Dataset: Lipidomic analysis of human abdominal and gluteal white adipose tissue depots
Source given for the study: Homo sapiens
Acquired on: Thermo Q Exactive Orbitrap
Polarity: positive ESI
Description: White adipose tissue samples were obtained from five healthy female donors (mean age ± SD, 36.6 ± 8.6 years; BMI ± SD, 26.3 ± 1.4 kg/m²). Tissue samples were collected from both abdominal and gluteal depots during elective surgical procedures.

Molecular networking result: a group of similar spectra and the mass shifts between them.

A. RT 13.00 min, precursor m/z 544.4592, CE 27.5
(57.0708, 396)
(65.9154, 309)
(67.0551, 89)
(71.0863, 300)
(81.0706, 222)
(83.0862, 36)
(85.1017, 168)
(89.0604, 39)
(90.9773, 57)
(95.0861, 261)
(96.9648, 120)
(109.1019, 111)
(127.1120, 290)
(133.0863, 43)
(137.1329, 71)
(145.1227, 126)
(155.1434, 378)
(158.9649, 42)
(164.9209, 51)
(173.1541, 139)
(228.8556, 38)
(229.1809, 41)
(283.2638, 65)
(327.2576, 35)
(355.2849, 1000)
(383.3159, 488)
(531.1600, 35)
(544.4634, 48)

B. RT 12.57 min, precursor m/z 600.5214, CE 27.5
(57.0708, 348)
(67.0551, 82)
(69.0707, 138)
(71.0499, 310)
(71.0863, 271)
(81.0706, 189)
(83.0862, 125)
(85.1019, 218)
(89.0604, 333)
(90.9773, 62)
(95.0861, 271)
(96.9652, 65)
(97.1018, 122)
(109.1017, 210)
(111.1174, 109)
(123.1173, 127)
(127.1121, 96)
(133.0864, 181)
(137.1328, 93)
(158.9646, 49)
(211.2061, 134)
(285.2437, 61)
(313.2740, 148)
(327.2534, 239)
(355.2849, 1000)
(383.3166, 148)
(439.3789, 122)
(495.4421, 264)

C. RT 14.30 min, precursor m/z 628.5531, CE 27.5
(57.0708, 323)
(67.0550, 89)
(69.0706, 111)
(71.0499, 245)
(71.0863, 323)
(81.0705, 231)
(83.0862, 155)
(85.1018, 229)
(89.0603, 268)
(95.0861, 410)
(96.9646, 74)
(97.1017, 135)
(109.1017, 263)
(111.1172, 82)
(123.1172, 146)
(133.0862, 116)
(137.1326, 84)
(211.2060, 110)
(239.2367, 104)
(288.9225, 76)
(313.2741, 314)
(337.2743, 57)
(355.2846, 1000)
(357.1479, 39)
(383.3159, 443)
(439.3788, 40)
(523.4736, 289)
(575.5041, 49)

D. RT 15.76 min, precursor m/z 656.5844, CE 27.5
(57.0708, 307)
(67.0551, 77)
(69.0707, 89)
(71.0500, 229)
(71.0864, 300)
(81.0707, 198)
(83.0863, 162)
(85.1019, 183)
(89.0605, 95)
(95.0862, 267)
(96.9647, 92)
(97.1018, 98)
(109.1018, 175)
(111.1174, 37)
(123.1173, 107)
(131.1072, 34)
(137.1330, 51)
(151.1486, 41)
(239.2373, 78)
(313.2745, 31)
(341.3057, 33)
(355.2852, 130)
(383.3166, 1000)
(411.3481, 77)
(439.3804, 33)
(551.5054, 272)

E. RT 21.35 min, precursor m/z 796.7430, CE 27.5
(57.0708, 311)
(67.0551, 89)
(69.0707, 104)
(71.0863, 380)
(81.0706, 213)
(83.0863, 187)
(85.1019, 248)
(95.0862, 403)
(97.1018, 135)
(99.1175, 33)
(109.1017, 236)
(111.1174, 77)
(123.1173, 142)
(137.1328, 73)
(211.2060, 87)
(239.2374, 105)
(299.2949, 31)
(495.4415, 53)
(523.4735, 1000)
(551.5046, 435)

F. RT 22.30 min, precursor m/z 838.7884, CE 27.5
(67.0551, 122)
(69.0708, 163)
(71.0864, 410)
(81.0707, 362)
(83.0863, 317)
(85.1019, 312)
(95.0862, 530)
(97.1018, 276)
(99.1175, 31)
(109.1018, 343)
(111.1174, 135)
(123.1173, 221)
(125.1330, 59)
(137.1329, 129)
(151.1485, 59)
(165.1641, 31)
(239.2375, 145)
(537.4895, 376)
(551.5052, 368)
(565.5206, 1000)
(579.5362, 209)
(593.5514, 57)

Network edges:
F = E +C3H6 (42.0453)
E = D +C10H20 (140.1587)
D = C +C2H4 (28.0312)
C = B +C2H4 (28.0317)
C = A +C6H12 (84.0939)

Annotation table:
F: Lipid: TG 49:0 (C52H100O6, [M+NH4]+).
E: Level 3: TG 46:0 | C49H94O6 | [M+NH4]+.
D: C39H78NO6+; most likely C39H74O6 as [M+NH4]+. No structure assigned. Likely class: Glycerolipids.
C: Level 3: TG 34:0 | C37H70O6 | [M+NH4]+.
B: C35H70NO6+; most likely C35H66O6 as [M+NH4]+. No structure assigned. Likely class: Glycerolipids.
A: C31H62NO6+; most likely C31H58O6 as [M+NH4]+. No structure assigned. Likely class: Glycerolipids.
